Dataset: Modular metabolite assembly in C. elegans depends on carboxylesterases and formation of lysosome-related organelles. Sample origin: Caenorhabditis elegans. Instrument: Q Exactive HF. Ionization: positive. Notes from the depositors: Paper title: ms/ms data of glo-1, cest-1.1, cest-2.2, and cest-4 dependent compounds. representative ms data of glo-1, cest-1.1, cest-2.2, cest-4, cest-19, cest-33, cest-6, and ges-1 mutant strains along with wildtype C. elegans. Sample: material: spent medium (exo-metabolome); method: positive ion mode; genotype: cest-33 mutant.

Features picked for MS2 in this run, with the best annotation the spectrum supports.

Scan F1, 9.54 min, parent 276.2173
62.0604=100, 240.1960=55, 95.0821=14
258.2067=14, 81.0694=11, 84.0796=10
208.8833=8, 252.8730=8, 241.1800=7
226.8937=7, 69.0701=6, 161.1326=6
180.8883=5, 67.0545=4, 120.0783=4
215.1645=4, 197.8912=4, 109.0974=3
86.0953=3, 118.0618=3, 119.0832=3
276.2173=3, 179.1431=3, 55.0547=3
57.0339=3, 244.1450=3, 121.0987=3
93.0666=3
C14H30NO4+; most likely C14H29NO4 as [M+H]+. No structure assigned. (p = 0.98).
Peaks:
- m/z 276.2173 C14H30NO4+ (precursor)
- m/z 161.1326 C12H17+ (loss of C2H13NO4)
- m/z 84.0796 C5H10N+ (loss of C9H20O4)
- m/z 81.0694 C6H9+ (loss of C8H21NO4)
- m/z 69.0701 C5H9+
- m/z 67.0545 C5H7+
- m/z 62.0604 C2H8NO+

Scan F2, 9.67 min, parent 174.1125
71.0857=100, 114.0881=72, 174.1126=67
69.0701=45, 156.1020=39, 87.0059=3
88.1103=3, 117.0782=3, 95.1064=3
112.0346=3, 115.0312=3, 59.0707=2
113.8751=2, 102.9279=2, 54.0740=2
C8H16NO3+; most likely C8H15NO3 as [M+H]+. No structure assigned. (p = 0.95).
Structure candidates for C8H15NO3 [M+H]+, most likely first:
- 3-(3-methylbutylamino)-3-oxopropanoic acid, CC(C)CCNC(=O)CC(=O)O 0.07
- 3-(2-methylbutylamino)-3-oxopropanoic acid, CCC(C)CNC(=O)CC(=O)O 0.07
- not listed 0.86
Peaks:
- m/z 174.1126 C8H16NO3+ (precursor)
- m/z 156.1020 C8H14NO2+ (loss of H2O)
- m/z 71.0857 C5H11+ (loss of C3H5NO3)
- m/z 69.0701 C5H9+ (loss of C3H7NO3)

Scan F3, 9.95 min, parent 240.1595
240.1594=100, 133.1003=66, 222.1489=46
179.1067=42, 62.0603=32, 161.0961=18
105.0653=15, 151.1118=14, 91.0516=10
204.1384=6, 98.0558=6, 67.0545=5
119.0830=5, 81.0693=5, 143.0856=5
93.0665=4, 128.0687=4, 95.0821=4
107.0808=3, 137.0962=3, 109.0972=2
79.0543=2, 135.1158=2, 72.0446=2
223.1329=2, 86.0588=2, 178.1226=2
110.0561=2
Ion formula C13H22NO3+; adduct and structure open. (p = 0.99).
Peaks:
- m/z 240.1594 C13H22NO3+ (precursor)
- m/z 222.1489 C13H20NO2+ (loss of H2O)
- m/z 204.1384 C13H18NO+ (loss of 2 H2O)
- m/z 179.1067 C11H15O2+ (loss of C2H7NO)
- m/z 161.0961 C11H13O+ (loss of C2H9NO2)
- m/z 151.1118 C10H15O+ (loss of C3H7NO2)
- m/z 143.0856 C11H11+ (loss of C2H11NO3)
- m/z 137.0962 C9H13O+ (loss of C4H9NO2)
- m/z 133.1003 C10H13+ (loss of C3H9NO3)
- m/z 81.0693 C6H9+ (loss of C7H13NO3)
- m/z 67.0545 C5H7+ (loss of C8H15NO3)
- m/z 62.0603 C2H8NO+ (loss of C11H14O2)

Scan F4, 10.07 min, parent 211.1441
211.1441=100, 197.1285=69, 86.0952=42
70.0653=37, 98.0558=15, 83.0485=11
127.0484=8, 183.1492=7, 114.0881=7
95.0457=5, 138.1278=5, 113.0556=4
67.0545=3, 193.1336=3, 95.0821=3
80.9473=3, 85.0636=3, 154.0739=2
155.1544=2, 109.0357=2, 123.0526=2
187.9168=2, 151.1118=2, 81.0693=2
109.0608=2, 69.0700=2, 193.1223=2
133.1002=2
C11H19N2O2+; most likely C11H18N2O2 as [M+H]+. No structure assigned. (p = 0.91).
Structure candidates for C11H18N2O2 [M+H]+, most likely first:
- Cyclo(proline-leucine), CC(C)CC1NC(=O)C2CCCN2C1=O 0.35
- CCCCC1NC(=O)C2CCCN2C1=O 0.05
- not listed 0.60
Peaks:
- m/z 211.1441 C11H19N2O2+ (precursor)
- m/z 197.1285 C10H17N2O2+ (loss of CH2)
- m/z 193.1336 C11H17N2O+ (loss of H2O)
- m/z 183.1492 C10H19N2O+ (loss of CO)
- m/z 138.1278 C9H16N+ (loss of C2H3NO2)
- m/z 86.0952 C5H12N+ (loss of C6H7NO2)
- m/z 83.0485 C5H7O+ (loss of C6H12N2O)
- m/z 70.0653 C4H8N+ (loss of C7H11NO2)
- m/z 67.0545 C5H7+ (loss of C6H12N2O2)

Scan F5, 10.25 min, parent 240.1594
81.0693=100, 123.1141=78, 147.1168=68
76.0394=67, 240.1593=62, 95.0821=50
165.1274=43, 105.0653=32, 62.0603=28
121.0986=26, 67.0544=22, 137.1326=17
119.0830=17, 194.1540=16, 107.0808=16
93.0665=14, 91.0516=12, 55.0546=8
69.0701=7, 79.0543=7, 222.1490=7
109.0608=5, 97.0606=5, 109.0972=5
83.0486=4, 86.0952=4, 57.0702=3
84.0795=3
Ion formula C13H22NO3+; adduct and structure open. Likely class: Carboxylic acids and derivatives. (p = 1.00).
Peaks:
- m/z 240.1593 C13H22NO3+ (precursor)
- m/z 222.1490 C13H20NO2+ (loss of H2O)
- m/z 194.1540 C12H20NO+ (loss of CH2O2)
- m/z 165.1274 C11H17O+ (loss of C2H5NO2)
- m/z 147.1168 C11H15+ (loss of C2H7NO3)
- m/z 137.1326 C10H17+ (loss of C3H5NO3)
- m/z 86.0952 C5H12N+ (loss of C8H10O3)
- m/z 83.0486 C5H7O+ (loss of C8H15NO2)
- m/z 81.0693 C6H9+ (loss of C7H13NO3)
- m/z 79.0543 C6H7+ (loss of C7H15NO3)
- m/z 76.0394 C2H6NO2+ (loss of C11H16O)
- m/z 69.0701 C5H9+ (loss of C8H13NO3)
- m/z 67.0544 C5H7+ (loss of C8H15NO3)
- m/z 62.0603 C2H8NO+ (loss of C11H14O2)
- m/z 55.0546 C4H7+ (loss of C9H15NO3)

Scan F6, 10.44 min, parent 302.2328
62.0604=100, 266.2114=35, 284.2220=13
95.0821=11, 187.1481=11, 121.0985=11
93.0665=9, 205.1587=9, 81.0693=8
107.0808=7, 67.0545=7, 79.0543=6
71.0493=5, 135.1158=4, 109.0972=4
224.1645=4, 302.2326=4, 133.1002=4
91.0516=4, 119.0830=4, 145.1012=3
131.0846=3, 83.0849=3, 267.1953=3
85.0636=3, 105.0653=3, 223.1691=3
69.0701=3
C16H32NO4+; most likely C16H31NO4 as [M+H]+. No structure assigned. (p = 0.96).
Peaks:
- m/z 302.2326 C16H32NO4+ (precursor)
- m/z 284.2220 C16H30NO3+ (loss of H2O)
- m/z 266.2114 C16H28NO2+ (loss of 2 H2O)
- m/z 205.1587 C14H21O+ (loss of C2H11NO3)
- m/z 187.1481 C14H19+ (loss of C2H13NO4)
- m/z 135.1158 C10H15+ (loss of C6H17NO4)
- m/z 81.0693 C6H9+
- m/z 79.0543 C6H7+
- m/z 71.0493 C4H7O+
- m/z 67.0545 C5H7+
- m/z 62.0604 C2H8NO+

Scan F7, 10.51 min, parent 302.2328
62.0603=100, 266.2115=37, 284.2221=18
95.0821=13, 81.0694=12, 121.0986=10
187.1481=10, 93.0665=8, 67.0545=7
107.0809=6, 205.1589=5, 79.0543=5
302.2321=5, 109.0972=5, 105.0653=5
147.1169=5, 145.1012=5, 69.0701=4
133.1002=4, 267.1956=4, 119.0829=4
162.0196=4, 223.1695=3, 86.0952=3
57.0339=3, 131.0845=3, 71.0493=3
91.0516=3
C16H32NO4+; most likely C16H31NO4 as [M+H]+. No structure assigned. (p = 0.96).
Peaks:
- m/z 302.2321 C16H32NO4+ (precursor)
- m/z 205.1589 C14H21O+ (loss of C2H11NO3)
- m/z 187.1481 C14H19+ (loss of C2H13NO4)
- m/z 147.1169 C11H15+ (loss of C5H17NO4)
- m/z 145.1012 C11H13+ (loss of C5H19NO4)
- m/z 133.1002 C10H13+ (loss of C6H19NO4)
- m/z 81.0694 C6H9+
- m/z 79.0543 C6H7+
- m/z 69.0701 C5H9+
- m/z 67.0545 C5H7+
- m/z 62.0603 C2H8NO+

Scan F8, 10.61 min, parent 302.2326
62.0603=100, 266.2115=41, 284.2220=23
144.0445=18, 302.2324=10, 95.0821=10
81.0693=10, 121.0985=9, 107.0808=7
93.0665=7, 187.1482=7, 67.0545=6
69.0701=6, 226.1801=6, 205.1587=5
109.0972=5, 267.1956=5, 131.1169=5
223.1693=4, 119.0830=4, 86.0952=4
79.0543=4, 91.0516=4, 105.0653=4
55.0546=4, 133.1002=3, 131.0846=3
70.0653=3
C16H32NO4+; most likely C16H31NO4 as [M+H]+. No structure assigned. (p = 0.95).
Peaks:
- m/z 302.2324 C16H32NO4+ (precursor)
- m/z 284.2220 C16H30NO3+ (loss of H2O)
- m/z 266.2115 C16H28NO2+ (loss of 2 H2O)
- m/z 226.1801 C13H24NO2+ (loss of C3H8O2)
- m/z 223.1693 C14H23O2+ (loss of C2H9NO2)
- m/z 205.1587 C14H21O+ (loss of C2H11NO3)
- m/z 187.1482 C14H19+ (loss of C2H13NO4)
- m/z 81.0693 C6H9+
- m/z 69.0701 C5H9+
- m/z 67.0545 C5H7+
- m/z 62.0603 C2H8NO+

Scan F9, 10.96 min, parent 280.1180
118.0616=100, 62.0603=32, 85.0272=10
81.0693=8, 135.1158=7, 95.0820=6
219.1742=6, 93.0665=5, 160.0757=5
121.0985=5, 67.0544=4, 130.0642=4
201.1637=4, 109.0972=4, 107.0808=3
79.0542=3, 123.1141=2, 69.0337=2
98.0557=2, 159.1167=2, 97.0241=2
C14H18NO5+; most likely C14H17NO5 as [M+H]+. No structure assigned. (p = 0.92).
Structure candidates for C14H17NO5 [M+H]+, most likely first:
- iglu#1, OCC1OC(n2ccc3ccccc32)C(O)C(O)C1O 0.53
- not listed 0.47
Peaks:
- m/z 160.0757 C10H10NO+ (loss of C4H8O4)
- m/z 135.1158 C10H15+ (loss of C4H3NO5)
- m/z 85.0272 C4H5O2+ (loss of C10H13NO3)
- m/z 81.0693 C6H9+ (loss of C8H9NO5)
- m/z 67.0544 C5H7+
- m/z 62.0603 C2H8NO+

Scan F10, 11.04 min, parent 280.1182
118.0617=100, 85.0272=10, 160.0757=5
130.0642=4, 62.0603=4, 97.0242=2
Ion formula C14H18NO5+; adduct and structure open. (p = 1.00).
Peaks:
- m/z 160.0757 C10H10NO+ (loss of C4H8O4)
- m/z 85.0272 C4H5O2+ (loss of C10H13NO3)

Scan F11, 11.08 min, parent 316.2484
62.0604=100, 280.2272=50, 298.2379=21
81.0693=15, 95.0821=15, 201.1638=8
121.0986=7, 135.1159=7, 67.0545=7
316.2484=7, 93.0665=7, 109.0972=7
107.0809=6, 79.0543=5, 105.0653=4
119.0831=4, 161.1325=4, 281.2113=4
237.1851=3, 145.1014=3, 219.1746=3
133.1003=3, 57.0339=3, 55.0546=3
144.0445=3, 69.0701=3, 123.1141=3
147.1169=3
Ion formula C17H34NO4+; adduct and structure open. (p = 1.00).
Peaks:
- m/z 316.2484 C17H34NO4+ (precursor)
- m/z 201.1638 C15H21+ (loss of C2H13NO4)
- m/z 161.1325 C12H17+ (loss of C5H17NO4)
- m/z 135.1159 C10H15+ (loss of C7H19NO4)
- m/z 81.0693 C6H9+
- m/z 79.0543 C6H7+
- m/z 67.0545 C5H7+
- m/z 62.0604 C2H8NO+

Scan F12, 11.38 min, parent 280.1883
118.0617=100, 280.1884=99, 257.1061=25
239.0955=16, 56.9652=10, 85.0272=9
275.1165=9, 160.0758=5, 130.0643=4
C14H27NNaO3+; most likely C14H27NO3 as [M+Na]+. No structure assigned. Another ion of the same compound would help confirm this. (p = 0.92).
Peaks:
- m/z 280.1884 C14H27NNaO3+ (precursor)
- m/z 118.0617 C6H9NNa+ (loss of C8H18O3)
- m/z 85.0272 C4H5O2+ (loss of C10H22NNaO)

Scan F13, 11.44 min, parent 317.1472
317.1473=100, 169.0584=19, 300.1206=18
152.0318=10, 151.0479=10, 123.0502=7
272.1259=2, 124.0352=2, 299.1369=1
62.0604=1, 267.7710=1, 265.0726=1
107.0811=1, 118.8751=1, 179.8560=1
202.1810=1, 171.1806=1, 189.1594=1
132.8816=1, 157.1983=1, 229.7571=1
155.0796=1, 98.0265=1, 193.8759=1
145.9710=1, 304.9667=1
C15H22N2NaO4+; most likely C15H22N2O4 as [M+Na]+. No structure assigned. Likely class: Carboxylic acids and derivatives. (p = 0.98).
Peaks:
- m/z 317.1473 C15H22N2NaO4+ (precursor)
- m/z 169.0584 C5H10N2NaO3+ (loss of C10H12O)
- m/z 152.0318 C5H7NNaO3+ (loss of C10H15NO)
- m/z 151.0479 C5H8N2NaO2+ (loss of C10H14O2)
- m/z 62.0604 C2H8NO+

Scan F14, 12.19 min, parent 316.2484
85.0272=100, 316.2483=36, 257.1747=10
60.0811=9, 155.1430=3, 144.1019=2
Ion formula C17H34NO4+; adduct and structure open. (p = 1.00).
Peaks:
- m/z 316.2483 C17H34NO4+ (precursor)
- m/z 257.1747 C14H25O4+ (loss of C3H9N)
- m/z 85.0272 C4H5O2+
- m/z 60.0811 C3H10N+

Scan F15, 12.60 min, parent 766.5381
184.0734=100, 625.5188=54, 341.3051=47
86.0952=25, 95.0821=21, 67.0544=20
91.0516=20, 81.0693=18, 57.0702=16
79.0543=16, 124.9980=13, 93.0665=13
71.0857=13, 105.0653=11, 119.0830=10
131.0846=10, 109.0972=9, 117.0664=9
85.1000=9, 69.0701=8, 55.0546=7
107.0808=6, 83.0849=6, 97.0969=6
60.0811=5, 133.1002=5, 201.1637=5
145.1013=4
Ion formula C43H77NO8P+; adduct and structure open. (p = 1.00).
Peaks:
- m/z 201.1637 C15H21+
- m/z 184.0734 C5H15NO4P+
- m/z 145.1013 C11H13+
- m/z 133.1002 C10H13+
- m/z 131.0846 C10H11+
- m/z 86.0952 C5H12N+
- m/z 85.1000 C6H13+
- m/z 83.0849 C6H11+
- m/z 81.0693 C6H9+
- m/z 79.0543 C6H7+
- m/z 71.0857 C5H11+
- m/z 69.0701 C5H9+
- m/z 67.0544 C5H7+
- m/z 60.0811 C3H10N+
- m/z 57.0702 C4H9+
- m/z 55.0546 C4H7+

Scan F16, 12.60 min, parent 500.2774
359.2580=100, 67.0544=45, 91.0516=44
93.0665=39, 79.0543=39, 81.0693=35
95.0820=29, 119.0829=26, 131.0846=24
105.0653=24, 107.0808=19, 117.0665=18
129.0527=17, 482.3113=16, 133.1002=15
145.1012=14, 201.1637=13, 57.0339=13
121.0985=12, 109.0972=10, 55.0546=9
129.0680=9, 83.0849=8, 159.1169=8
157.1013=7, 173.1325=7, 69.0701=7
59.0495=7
Lipid: LPE 20:5 (C25H42NO7P, [M+H]+). Double-bond position and branching are not determined.
Peaks:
- m/z 201.1637 C15H21+
- m/z 173.1325 C13H17+
- m/z 159.1169 C12H15+
- m/z 157.1013 C12H13+
- m/z 145.1012 C11H13+
- m/z 133.1002 C10H13+
- m/z 131.0846 C10H11+
- m/z 83.0849 C6H11+
- m/z 81.0693 C6H9+
- m/z 79.0543 C6H7+
- m/z 69.0701 C5H9+
- m/z 67.0544 C5H7+
- m/z 59.0495 C3H7O+
- m/z 57.0339 C3H5O+
- m/z 55.0546 C4H7+

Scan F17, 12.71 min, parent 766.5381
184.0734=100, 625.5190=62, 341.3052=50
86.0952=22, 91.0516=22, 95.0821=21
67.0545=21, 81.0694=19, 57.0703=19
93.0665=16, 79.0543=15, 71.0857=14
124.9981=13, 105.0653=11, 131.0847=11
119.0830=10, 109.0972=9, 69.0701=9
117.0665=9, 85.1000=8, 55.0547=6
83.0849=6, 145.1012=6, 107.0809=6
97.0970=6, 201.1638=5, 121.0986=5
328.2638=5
Ion formula C43H77NO8P+; adduct and structure open. (p = 1.00).
Peaks:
- m/z 201.1638 C15H21+
- m/z 184.0734 C5H15NO4P+
- m/z 145.1012 C11H13+
- m/z 131.0847 C10H11+
- m/z 86.0952 C5H12N+
- m/z 85.1000 C6H13+
- m/z 83.0849 C6H11+
- m/z 81.0694 C6H9+
- m/z 79.0543 C6H7+
- m/z 71.0857 C5H11+
- m/z 69.0701 C5H9+
- m/z 67.0545 C5H7+
- m/z 57.0703 C4H9+
- m/z 55.0547 C4H7+

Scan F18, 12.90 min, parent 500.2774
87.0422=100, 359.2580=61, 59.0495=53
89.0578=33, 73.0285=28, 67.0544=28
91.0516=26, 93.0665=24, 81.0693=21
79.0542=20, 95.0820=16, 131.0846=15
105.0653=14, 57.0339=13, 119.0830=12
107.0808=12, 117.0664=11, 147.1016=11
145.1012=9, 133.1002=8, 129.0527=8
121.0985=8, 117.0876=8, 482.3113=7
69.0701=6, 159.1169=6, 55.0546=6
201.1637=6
LPE 20:5, C25H42NO7P, [M+H]+; lysophosphatidylethanolamine by its class-specific fragments.
Peaks:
- m/z 201.1637 C15H21+
- m/z 159.1169 C12H15+
- m/z 147.1016 C7H15O3+
- m/z 145.1012 C11H13+
- m/z 133.1002 C10H13+
- m/z 131.0846 C10H11+
- m/z 81.0693 C6H9+
- m/z 79.0542 C6H7+
- m/z 73.0285 C3H5O2+
- m/z 69.0701 C5H9+
- m/z 67.0544 C5H7+
- m/z 59.0495 C3H7O+
- m/z 57.0339 C3H5O+
- m/z 55.0546 C4H7+

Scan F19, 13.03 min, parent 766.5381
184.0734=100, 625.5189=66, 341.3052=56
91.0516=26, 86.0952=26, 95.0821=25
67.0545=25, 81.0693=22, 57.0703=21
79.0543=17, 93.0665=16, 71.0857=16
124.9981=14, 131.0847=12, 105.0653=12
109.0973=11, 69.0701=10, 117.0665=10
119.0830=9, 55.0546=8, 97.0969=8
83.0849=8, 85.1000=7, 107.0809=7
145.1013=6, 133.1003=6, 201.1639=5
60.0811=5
Ion formula C43H77NO8P+; adduct and structure open. Likely class: Glycerophospholipids. (p = 1.00).
Peaks:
- m/z 201.1639 C15H21+
- m/z 184.0734 C5H15NO4P+
- m/z 145.1013 C11H13+
- m/z 133.1003 C10H13+
- m/z 131.0847 C10H11+
- m/z 86.0952 C5H12N+
- m/z 85.1000 C6H13+
- m/z 83.0849 C6H11+
- m/z 81.0693 C6H9+
- m/z 79.0543 C6H7+
- m/z 71.0857 C5H11+
- m/z 69.0701 C5H9+
- m/z 67.0545 C5H7+
- m/z 60.0811 C3H10N+
- m/z 57.0703 C4H9+
- m/z 55.0546 C4H7+

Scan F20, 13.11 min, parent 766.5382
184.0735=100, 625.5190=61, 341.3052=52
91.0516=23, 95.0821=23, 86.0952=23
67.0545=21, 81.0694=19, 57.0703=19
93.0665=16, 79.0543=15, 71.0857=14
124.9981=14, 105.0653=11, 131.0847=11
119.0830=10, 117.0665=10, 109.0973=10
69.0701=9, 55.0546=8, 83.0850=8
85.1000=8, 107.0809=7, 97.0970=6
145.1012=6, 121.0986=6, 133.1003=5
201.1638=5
Ion formula C43H77NO8P+; adduct and structure open. (p = 1.00).
Peaks:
- m/z 201.1638 C15H21+
- m/z 184.0735 C5H15NO4P+
- m/z 145.1012 C11H13+
- m/z 133.1003 C10H13+
- m/z 131.0847 C10H11+
- m/z 86.0952 C5H12N+
- m/z 85.1000 C6H13+
- m/z 83.0850 C6H11+
- m/z 81.0694 C6H9+
- m/z 79.0543 C6H7+
- m/z 71.0857 C5H11+
- m/z 69.0701 C5H9+
- m/z 67.0545 C5H7+
- m/z 57.0703 C4H9+
- m/z 55.0546 C4H7+

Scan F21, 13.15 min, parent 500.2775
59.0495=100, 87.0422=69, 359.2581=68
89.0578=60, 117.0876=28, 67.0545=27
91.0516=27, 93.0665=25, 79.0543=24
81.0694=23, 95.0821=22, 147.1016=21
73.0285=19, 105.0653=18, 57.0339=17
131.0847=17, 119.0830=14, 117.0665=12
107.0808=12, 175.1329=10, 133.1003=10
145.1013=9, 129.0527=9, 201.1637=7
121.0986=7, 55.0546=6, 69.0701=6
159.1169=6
Level 3: LPE 20:5 | C25H42NO7P | [M+H]+.
Peaks:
- m/z 201.1637 C15H21+
- m/z 175.1329 C9H19O3+
- m/z 159.1169 C12H15+
- m/z 147.1016 C7H15O3+
- m/z 145.1013 C11H13+
- m/z 133.1003 C10H13+
- m/z 131.0847 C10H11+
- m/z 81.0694 C6H9+
- m/z 79.0543 C6H7+
- m/z 73.0285 C3H5O2+
- m/z 69.0701 C5H9+
- m/z 67.0545 C5H7+
- m/z 59.0495 C3H7O+
- m/z 57.0339 C3H5O+
- m/z 55.0546 C4H7+

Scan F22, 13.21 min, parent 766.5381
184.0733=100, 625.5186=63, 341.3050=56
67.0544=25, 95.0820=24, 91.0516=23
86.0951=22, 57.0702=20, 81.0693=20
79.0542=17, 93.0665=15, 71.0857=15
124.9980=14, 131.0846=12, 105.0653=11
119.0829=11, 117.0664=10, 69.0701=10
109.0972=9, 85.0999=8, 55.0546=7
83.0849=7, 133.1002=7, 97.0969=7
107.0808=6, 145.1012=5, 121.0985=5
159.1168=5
Ion formula C43H77NO8P+; adduct and structure open. Likely class: Glycerophospholipids. (p = 1.00).
Peaks:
- m/z 625.5186 C41H69O4+ (loss of C2H8NO4P)
- m/z 184.0733 C5H15NO4P+
- m/z 159.1168 C12H15+
- m/z 145.1012 C11H13+
- m/z 133.1002 C10H13+
- m/z 131.0846 C10H11+
- m/z 86.0951 C5H12N+
- m/z 85.0999 C6H13+
- m/z 83.0849 C6H11+
- m/z 81.0693 C6H9+
- m/z 79.0542 C6H7+
- m/z 71.0857 C5H11+
- m/z 69.0701 C5H9+
- m/z 67.0544 C5H7+
- m/z 57.0702 C4H9+
- m/z 55.0546 C4H7+
